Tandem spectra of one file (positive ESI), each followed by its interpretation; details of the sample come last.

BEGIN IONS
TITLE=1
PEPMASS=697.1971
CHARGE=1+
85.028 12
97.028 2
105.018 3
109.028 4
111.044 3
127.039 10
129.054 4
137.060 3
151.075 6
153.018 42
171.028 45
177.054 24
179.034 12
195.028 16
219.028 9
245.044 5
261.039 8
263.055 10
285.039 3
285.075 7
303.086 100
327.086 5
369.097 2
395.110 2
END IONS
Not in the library, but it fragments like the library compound (COc1cc(C2CC(=O)c3c(O)cc(OC4OC(COC(=O)CC(C)(O)CC(=O)O)C(O)C(O)C4OC4OC(C)C(O)C(O)C4O)cc3O2)ccc1O) offset by -58.0419 = -C3H6O. So [M+H]+ of C31H36O18. Treat the relationship as a lead only. Elutes at 10.1 min.
Fragment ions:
- 303.086 = C16H15O6+
- 285.075 = C16H13O5+
- 261.039 = C13H9O6+
- 245.044 = C13H9O5+
- 219.028 = C11H7O5+
- 195.028 = C9H7O5+
- 179.034 = C9H7O4+
- 177.054 = C10H9O3+
- 171.028 = C7H7O5+
- 153.018 = C7H5O4+
- 151.075 = C9H11O2+
- 137.060 = C8H9O2+
- 129.054 = C6H9O3+
- 127.039 = C6H7O3+
- 111.044 = C6H7O2+
- 109.028 = C6H5O2+
- 105.018 = C3H5O4+
- 97.028 = C5H5O2+
- 85.028 = C4H5O2+

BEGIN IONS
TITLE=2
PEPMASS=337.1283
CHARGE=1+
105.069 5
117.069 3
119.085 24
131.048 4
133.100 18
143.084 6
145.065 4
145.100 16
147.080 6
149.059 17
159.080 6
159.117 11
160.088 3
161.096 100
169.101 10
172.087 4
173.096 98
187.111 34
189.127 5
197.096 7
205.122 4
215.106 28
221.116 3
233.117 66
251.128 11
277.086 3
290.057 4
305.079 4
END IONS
Ion C17H21O7+, likely [M+H]+ of C17H20O7; structure open. Estimated probability 0.96. Elutes at 10.2 min.
Fragment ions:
- 233.117 = C14H17O3+
- 215.106 = C14H15O2+
- 197.096 = C14H13O+
- 189.127 = C13H17O+
- 187.111 = C13H15O+
- 173.096 = C12H13O+
- 169.101 = C13H13+
- 161.096 = C11H13O+
- 159.117 = C12H15+
- 159.080 = C11H11O+
- 149.059 = C9H9O2+
- 147.080 = C10H11O+
- 145.100 = C11H13+
- 143.084 = C11H11+
- 133.100 = C10H13+
- 119.085 = C9H11+
- 105.069 = C8H9+

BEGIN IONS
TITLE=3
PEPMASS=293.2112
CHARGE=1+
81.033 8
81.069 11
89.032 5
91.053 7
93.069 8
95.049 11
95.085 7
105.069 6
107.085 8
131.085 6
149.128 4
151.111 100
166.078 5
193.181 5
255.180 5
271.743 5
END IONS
Composition C18H29O3+; not identified further. Estimated probability 1.00. Elutes at 10.2 min.
Candidates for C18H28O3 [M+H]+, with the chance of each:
- CCCCCc1ccc(C=CCCCCCCC(=O)O)o1 (in silico) (0.12)
- none of these (0.88)
Fragment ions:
- 151.111 = C10H15O+
- 131.085 = C10H11+
- 107.085 = C8H11+
- 105.069 = C8H9+
- 95.085 = C7H11+
- 95.049 = C6H7O+
- 93.069 = C7H9+
- 91.053 = C7H7+
- 81.069 = C6H9+
- 81.033 = C5H5O+

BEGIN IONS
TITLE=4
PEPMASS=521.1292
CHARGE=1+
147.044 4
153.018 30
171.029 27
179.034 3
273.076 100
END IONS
Composition C24H25O13+; not identified further. Class: Flavonoids. Estimated probability 1.00. Elutes at 10.3 min.
Fragment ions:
- 273.076 = C15H13O5+
- 171.029 = C7H7O5+
- 153.018 = C7H5O4+

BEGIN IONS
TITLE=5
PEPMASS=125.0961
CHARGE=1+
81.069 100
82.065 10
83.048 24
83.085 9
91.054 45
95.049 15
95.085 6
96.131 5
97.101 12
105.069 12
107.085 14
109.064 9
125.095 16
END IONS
Ion C8H13O+, likely [M+H]+ of C8H12O; structure open. Estimated probability 0.92. Elutes at 10.3 min.
Candidates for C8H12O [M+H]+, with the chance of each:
- 3,4-dimethyl-2-methylidenecyclopentan-1-one, C=C1C(=O)CC(C)C1C (0.06)
- 4,4-dimethyl-2-methylidenecyclopentan-1-one, C=C1CC(C)(C)CC1=O (0.04)
- none of these (0.90)
Fragment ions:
- 125.095 = precursor
- 109.064 = C7H9O+
- 107.085 = C8H11+
- 97.101 = C7H13+
- 95.085 = C7H11+
- 95.049 = C6H7O+
- 91.054 = C7H7+
- 83.085 = C6H11+
- 83.048 = C5H7O+
- 81.069 = C6H9+

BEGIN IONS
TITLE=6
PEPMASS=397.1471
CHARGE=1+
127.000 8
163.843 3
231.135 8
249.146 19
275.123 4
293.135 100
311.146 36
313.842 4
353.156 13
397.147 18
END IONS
Composition C17H26NaO9+; not identified further. Possibly formed in the source. Estimated probability 1.00. Elutes at 10.3 min.
Fragment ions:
- 397.147 = precursor
- 353.156 = C16H26NaO7+
- 311.146 = C14H24NaO6+
- 293.135 = C14H22NaO5+
- 275.123 = C14H20NaO4+
- 249.146 = C13H22NaO3+
- 231.135 = C13H20NaO2+
- 127.000 = C3H4NaO4+

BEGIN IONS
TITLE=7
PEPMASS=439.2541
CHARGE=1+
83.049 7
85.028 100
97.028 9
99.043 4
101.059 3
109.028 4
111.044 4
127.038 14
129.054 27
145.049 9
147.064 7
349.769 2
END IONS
Ion C20H39O10+, likely [M+H]+ of C20H38O10; structure open. Estimated probability 0.97. Elutes at 10.3 min.
Candidates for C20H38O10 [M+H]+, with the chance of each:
- CCCCCCCCOC1OC(CO)C(O)C(O)C1OC1OC(C)C(O)C(O)C1O (0.11)
- CCCCCCCCOC1OC(CO)C(OC2OC(C)C(O)C(O)C2O)C(O)C1O (0.04)
- CCCCCCCCOC1OC(COC2OC(C)C(O)C(O)C2O)C(O)C(O)C1O (0.04)
- CCCCCCCCOC1OC(CO)C(O)C(OC2OC(C)C(O)C(O)C2O)C1O (0.03)
- none of these (0.78)
Fragment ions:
- 147.064 = C6H11O4+
- 145.049 = C6H9O4+
- 129.054 = C6H9O3+
- 127.038 = C6H7O3+
- 111.044 = C6H7O2+
- 109.028 = C6H5O2+
- 99.043 = C5H7O2+
- 97.028 = C5H5O2+
- 85.028 = C4H5O2+
- 83.049 = C5H7O+

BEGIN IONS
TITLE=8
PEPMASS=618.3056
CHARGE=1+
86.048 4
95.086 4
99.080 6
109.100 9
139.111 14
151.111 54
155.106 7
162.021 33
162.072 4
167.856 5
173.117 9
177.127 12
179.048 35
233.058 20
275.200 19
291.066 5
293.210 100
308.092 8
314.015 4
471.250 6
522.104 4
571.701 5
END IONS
Ion C28H48N3O10S+, likely [M+H]+ of C28H47N3O10S; structure open. Class: Carboxylic acids and derivatives. Estimated probability 0.92. Elutes at 10.3 min.
Candidates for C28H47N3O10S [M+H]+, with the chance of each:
- CCCCCC(=O)C=CC(SCC(NC(=O)CCC(N)C(=O)O)C(=O)NCC(=O)O)C(O)CCCCCCCC(=O)O (in silico) (0.13)
- CCCCCC(=O)CC(SCC(NC(=O)CCC(N)C(=O)O)C(=O)NCC(=O)O)C1OC1CCCCCCCC(=O)O (in silico) (0.03)
- none of these (0.84)
Fragment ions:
- 471.250 = C23H39N2O6S+
- 293.210 = C18H29O3+
- 275.200 = C18H27O2+
- 177.127 = C12H17O+
- 173.117 = C9H17O3+
- 162.021 = C5H8NO3S+
- 155.106 = C9H15O2+
- 151.111 = C10H15O+
- 139.111 = C9H15O+
- 109.100 = C8H13+
- 99.080 = C6H11O+
- 95.086 = C7H11+

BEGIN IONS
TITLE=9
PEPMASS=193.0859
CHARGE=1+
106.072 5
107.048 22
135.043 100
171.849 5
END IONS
Ion C11H13O3+, likely [M+H]+ of C11H12O3; structure open. Estimated probability 0.91. Elutes at 10.4 min.
Candidates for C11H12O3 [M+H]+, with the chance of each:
- Piperonyl acetone, CC(=O)CCc1ccc2c(c1)OCO2 (0.33)
- Helional, CC(C=O)Cc1ccc2c(c1)OCO2 (0.08)
- none of these (0.59)
Fragment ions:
- 135.043 = C8H7O2+
- 107.048 = C7H7O+

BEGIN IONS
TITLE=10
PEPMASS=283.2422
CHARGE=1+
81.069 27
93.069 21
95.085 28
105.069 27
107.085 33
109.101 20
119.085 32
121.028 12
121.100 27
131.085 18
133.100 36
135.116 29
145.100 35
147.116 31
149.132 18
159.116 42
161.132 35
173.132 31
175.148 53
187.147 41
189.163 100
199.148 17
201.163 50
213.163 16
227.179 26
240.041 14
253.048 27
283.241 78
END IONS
Composition C21H31+; not identified further. Estimated probability 0.99. Elutes at 10.4 min.
Candidates, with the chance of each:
- C=CC1CCC2C3C(O)CC4CC(O)CCC4(C)C3CCC12C as [M+H-2H2O]+ (0.23)
- C=CC1CCC2C3CCC4CC(O)CCC4(C)C3CC(O)C12C as [M+H-2H2O]+ (0.07)
- C=CC1CCC2C(=CC=C3CCCCC3=C)CCCC12C as [M+H]+ (0.05)
- none of these (0.65)
Fragment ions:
- 283.241 = precursor
- 227.179 = C17H23+
- 213.163 = C16H21+
- 201.163 = C15H21+
- 199.148 = C15H19+
- 189.163 = C14H21+
- 187.147 = C14H19+
- 175.148 = C13H19+
- 173.132 = C13H17+
- 161.132 = C12H17+
- 159.116 = C12H15+
- 149.132 = C11H17+
- 147.116 = C11H15+
- 145.100 = C11H13+
- 135.116 = C10H15+
- 133.100 = C10H13+
- 131.085 = C10H11+
- 121.100 = C9H13+
- 119.085 = C9H11+
- 109.101 = C8H13+
- 107.085 = C8H11+
- 105.069 = C8H9+
- 95.085 = C7H11+
- 93.069 = C7H9+
- 81.069 = C6H9+

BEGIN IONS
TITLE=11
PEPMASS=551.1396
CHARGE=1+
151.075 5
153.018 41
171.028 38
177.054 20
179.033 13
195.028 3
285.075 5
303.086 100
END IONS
Ion C25H27O14+, likely [M+H]+ of C25H26O14; structure open. Estimated probability 0.99. Elutes at 10.4 min.
Candidates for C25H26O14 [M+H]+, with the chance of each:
- COc1ccc(C2CC(=O)c3c(O)cc(OC4OC(COC(=O)CC(=O)O)C(O)C(O)C4O)cc3O2)cc1O (in silico) (0.19)
- none of these (0.81)
Fragment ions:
- 303.086 = C16H15O6+
- 285.075 = C16H13O5+
- 179.033 = C9H7O4+
- 177.054 = C10H9O3+
- 171.028 = C7H7O5+
- 153.018 = C7H5O4+
- 151.075 = C9H11O2+

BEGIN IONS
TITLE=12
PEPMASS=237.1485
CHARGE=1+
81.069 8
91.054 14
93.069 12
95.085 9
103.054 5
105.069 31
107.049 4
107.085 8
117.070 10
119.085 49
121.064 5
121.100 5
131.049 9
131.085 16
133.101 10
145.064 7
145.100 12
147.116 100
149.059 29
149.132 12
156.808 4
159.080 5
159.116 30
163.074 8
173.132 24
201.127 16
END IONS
Ion C14H21O3+, likely [M+H]+ of C14H20O3; structure open. Estimated probability 0.91. Elutes at 10.5 min.
Fragment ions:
- 201.127 = C14H17O+
- 173.132 = C13H17+
- 159.116 = C12H15+
- 159.080 = C11H11O+
- 149.132 = C11H17+
- 149.059 = C9H9O2+
- 147.116 = C11H15+
- 145.100 = C11H13+
- 133.101 = C10H13+
- 131.085 = C10H11+
- 121.100 = C9H13+
- 121.064 = C8H9O+
- 119.085 = C9H11+
- 117.070 = C9H9+
- 107.085 = C8H11+
- 107.049 = C7H7O+
- 105.069 = C8H9+
- 103.054 = C8H7+
- 95.085 = C7H11+
- 93.069 = C7H9+
- 91.054 = C7H7+
- 81.069 = C6H9+

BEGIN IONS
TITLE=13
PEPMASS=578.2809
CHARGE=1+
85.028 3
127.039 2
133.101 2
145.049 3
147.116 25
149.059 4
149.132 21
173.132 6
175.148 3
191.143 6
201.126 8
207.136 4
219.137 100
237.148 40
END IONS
Ion C26H44NO13+, likely [M+NH4]+ of C26H40O13; structure open. Estimated probability 0.99. Elutes at 10.5 min.
Fragment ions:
- 237.148 = C14H21O3+
- 219.137 = C14H19O2+
- 201.126 = C14H17O+
- 191.143 = C13H19O+
- 173.132 = C13H17+
- 149.132 = C11H17+
- 147.116 = C11H15+

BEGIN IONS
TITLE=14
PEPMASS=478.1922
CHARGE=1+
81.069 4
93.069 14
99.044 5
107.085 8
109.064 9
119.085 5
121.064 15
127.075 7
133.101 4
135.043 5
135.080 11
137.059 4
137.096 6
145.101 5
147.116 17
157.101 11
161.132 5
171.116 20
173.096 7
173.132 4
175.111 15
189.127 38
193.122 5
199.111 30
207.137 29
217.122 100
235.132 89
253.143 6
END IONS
Ion formula probably C20H32NO12+. Estimated probability 0.73. Elutes at 10.5 min.
Fragment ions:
- 253.143 = C14H21O4+
- 235.132 = C14H19O3+
- 217.122 = C14H17O2+
- 207.137 = C13H19O2+
- 199.111 = C14H15O+
- 193.122 = C12H17O2+
- 189.127 = C13H17O+
- 175.111 = C12H15O+
- 173.096 = C12H13O+
- 171.116 = C13H15+
- 161.132 = C12H17+
- 157.101 = C12H13+
- 147.116 = C11H15+
- 145.101 = C11H13+
- 137.096 = C9H13O+
- 137.059 = C8H9O2+
- 135.080 = C9H11O+
- 135.043 = C8H7O2+
- 127.075 = C7H11O2+
- 121.064 = C8H9O+
- 119.085 = C9H11+
- 109.064 = C7H9O+
- 107.085 = C8H11+
- 99.044 = C5H7O2+
- 93.069 = C7H9+

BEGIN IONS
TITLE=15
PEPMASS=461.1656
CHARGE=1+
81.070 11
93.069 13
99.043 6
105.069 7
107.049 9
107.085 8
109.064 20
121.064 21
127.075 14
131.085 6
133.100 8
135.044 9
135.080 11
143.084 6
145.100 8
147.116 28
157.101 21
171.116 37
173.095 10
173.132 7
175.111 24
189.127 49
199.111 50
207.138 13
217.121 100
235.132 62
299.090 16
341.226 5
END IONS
Ion formula probably C20H29O12+. Another ion of the same compound would help confirm this. Estimated probability 0.72. Elutes at 10.5 min.
Fragment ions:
- 299.090 = C17H15O5+
- 235.132 = C14H19O3+
- 217.121 = C14H17O2+
- 207.138 = C13H19O2+
- 199.111 = C14H15O+
- 189.127 = C13H17O+
- 175.111 = C12H15O+
- 173.132 = C13H17+
- 173.095 = C12H13O+
- 171.116 = C13H15+
- 157.101 = C12H13+
- 147.116 = C11H15+
- 145.100 = C11H13+
- 135.080 = C9H11O+
- 135.044 = C8H7O2+
- 133.100 = C10H13+
- 131.085 = C10H11+
- 127.075 = C7H11O2+
- 121.064 = C8H9O+
- 109.064 = C7H9O+
- 107.085 = C8H11+
- 107.049 = C7H7O+
- 105.069 = C8H9+
- 99.043 = C5H7O2+
- 93.069 = C7H9+
- 81.070 = C6H9+

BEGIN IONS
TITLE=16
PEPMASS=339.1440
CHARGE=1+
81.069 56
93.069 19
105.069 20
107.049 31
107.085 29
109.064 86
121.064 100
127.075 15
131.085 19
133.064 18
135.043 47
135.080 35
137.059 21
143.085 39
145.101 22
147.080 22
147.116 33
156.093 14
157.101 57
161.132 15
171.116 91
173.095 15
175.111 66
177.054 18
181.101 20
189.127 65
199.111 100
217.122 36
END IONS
Ion C17H23O7+, likely [M+H]+ of C17H22O7; structure open. Estimated probability 0.85. Elutes at 10.5 min.
Fragment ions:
- 217.122 = C14H17O2+
- 199.111 = C14H15O+
- 189.127 = C13H17O+
- 181.101 = C14H13+
- 177.054 = C10H9O3+
- 175.111 = C12H15O+
- 173.095 = C12H13O+
- 171.116 = C13H15+
- 161.132 = C12H17+
- 157.101 = C12H13+
- 156.093 = C12H12+•
- 147.116 = C11H15+
- 147.080 = C10H11O+
- 145.101 = C11H13+
- 143.085 = C11H11+
- 137.059 = C8H9O2+
- 135.080 = C9H11O+
- 135.043 = C8H7O2+
- 133.064 = C9H9O+
- 131.085 = C10H11+
- 127.075 = C7H11O2+
- 121.064 = C8H9O+
- 109.064 = C7H9O+
- 107.085 = C8H11+
- 107.049 = C7H7O+
- 105.069 = C8H9+
- 93.069 = C7H9+
- 81.069 = C6H9+

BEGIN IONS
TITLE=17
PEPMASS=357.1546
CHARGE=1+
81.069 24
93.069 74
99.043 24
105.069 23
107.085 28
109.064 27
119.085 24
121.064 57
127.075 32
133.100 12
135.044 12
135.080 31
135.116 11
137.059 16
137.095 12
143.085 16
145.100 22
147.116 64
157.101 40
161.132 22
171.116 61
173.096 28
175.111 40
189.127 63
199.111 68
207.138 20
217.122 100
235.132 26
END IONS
Ion C17H25O8+, likely [M+H]+ of C17H24O8; structure open. Estimated probability 0.81. Elutes at 10.5 min.
Fragment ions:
- 235.132 = C14H19O3+
- 217.122 = C14H17O2+
- 207.138 = C13H19O2+
- 199.111 = C14H15O+
- 189.127 = C13H17O+
- 175.111 = C12H15O+
- 173.096 = C12H13O+
- 171.116 = C13H15+
- 161.132 = C12H17+
- 157.101 = C12H13+
- 147.116 = C11H15+
- 145.100 = C11H13+
- 143.085 = C11H11+
- 137.095 = C9H13O+
- 137.059 = C8H9O2+
- 135.116 = C10H15+
- 135.080 = C9H11O+
- 135.044 = C8H7O2+
- 133.100 = C10H13+
- 127.075 = C7H11O2+
- 121.064 = C8H9O+
- 119.085 = C9H11+
- 109.064 = C7H9O+
- 107.085 = C8H11+
- 105.069 = C8H9+
- 99.043 = C5H7O2+
- 93.069 = C7H9+
- 81.069 = C6H9+

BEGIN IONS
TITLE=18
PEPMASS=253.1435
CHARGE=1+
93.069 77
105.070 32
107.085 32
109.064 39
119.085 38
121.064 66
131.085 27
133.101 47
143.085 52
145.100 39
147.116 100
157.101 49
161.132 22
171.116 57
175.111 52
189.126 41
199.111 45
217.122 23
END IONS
Composition C14H21O4+; not identified further. Estimated probability 1.00. Elutes at 10.5 min.
Fragment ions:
- 217.122 = C14H17O2+
- 199.111 = C14H15O+
- 189.126 = C13H17O+
- 175.111 = C12H15O+
- 171.116 = C13H15+
- 161.132 = C12H17+
- 157.101 = C12H13+
- 147.116 = C11H15+
- 145.100 = C11H13+
- 143.085 = C11H11+
- 133.101 = C10H13+
- 131.085 = C10H11+
- 121.064 = C8H9O+
- 119.085 = C9H11+
- 109.064 = C7H9O+
- 107.085 = C8H11+
- 105.070 = C8H9+
- 93.069 = C7H9+

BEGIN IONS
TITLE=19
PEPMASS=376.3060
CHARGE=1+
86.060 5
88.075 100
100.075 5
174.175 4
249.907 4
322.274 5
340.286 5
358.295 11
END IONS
Composition C20H42NO5+; not identified further. Estimated probability 0.98. Elutes at 10.6 min.
Fragment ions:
- 322.274 = C20H36NO2+
- 100.075 = C5H10NO+
- 88.075 = C4H10NO+
- 86.060 = C4H8NO+

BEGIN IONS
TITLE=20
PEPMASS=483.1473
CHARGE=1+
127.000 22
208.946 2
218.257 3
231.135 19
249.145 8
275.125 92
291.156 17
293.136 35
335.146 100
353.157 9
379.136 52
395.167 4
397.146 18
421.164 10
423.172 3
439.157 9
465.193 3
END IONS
Ion C20H28NaO12+, likely [M+Na]+ of C20H28O12; structure open. Estimated probability 0.98. Elutes at 10.6 min.
Fragment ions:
- 439.157 = C19H28NaO10+
- 397.146 = C17H26NaO9+
- 379.136 = C17H24NaO8+
- 353.157 = C18H25O7+
- 335.146 = C16H24NaO6+
- 293.136 = C14H22NaO5+
- 291.156 = C15H24NaO4+
- 275.125 = C14H20NaO4+
- 249.145 = C13H22NaO3+
- 231.135 = C13H20NaO2+
- 127.000 = C3H4NaO4+

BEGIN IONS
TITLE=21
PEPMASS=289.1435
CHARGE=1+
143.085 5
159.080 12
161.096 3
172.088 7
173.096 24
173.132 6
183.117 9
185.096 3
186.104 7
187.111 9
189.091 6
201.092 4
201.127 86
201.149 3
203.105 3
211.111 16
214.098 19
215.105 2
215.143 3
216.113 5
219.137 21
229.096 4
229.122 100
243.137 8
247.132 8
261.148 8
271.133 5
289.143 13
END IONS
Composition C17H21O4+; not identified further. Estimated probability 1.00. Elutes at 10.7 min.
Fragment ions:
- 289.143 = precursor
- 261.148 = C16H21O3+
- 247.132 = C15H19O3+
- 243.137 = C16H19O2+
- 229.122 = C15H17O2+
- 219.137 = C14H19O2+
- 214.098 = C14H14O2+•
- 211.111 = C15H15O+
- 201.127 = C14H17O+
- 189.091 = C12H13O2+
- 187.111 = C13H15O+
- 183.117 = C14H15+
- 173.132 = C13H17+
- 173.096 = C12H13O+
- 159.080 = C11H11O+
- 143.085 = C11H11+

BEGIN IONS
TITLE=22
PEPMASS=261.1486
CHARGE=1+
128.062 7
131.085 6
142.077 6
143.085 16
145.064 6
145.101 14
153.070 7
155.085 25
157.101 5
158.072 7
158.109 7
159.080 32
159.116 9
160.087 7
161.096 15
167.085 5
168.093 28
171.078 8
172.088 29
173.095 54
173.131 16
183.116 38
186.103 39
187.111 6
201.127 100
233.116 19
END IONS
Composition C16H21O3+; not identified further. Estimated probability 1.00. Elutes at 10.7 min.
Fragment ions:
- 233.116 = C14H17O3+
- 201.127 = C14H17O+
- 187.111 = C13H15O+
- 186.103 = C13H14O+•
- 183.116 = C14H15+
- 173.131 = C13H17+
- 173.095 = C12H13O+
- 172.088 = C12H12O+•
- 168.093 = C13H12+•
- 167.085 = C13H11+
- 161.096 = C11H13O+
- 159.116 = C12H15+
- 159.080 = C11H11O+
- 157.101 = C12H13+
- 155.085 = C12H11+
- 145.101 = C11H13+
- 145.064 = C10H9O+
- 143.085 = C11H11+
- 131.085 = C10H11+

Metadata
Source: Sorghum bicolor
Acquired on: Orbitrap Fusion
Preparation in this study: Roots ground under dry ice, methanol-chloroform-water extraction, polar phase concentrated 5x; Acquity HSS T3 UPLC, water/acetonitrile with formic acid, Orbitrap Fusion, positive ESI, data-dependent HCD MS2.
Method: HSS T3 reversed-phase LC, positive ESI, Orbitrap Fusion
Material: root
Strain: accession PI56
Title: Sorghum Root Metabolomics
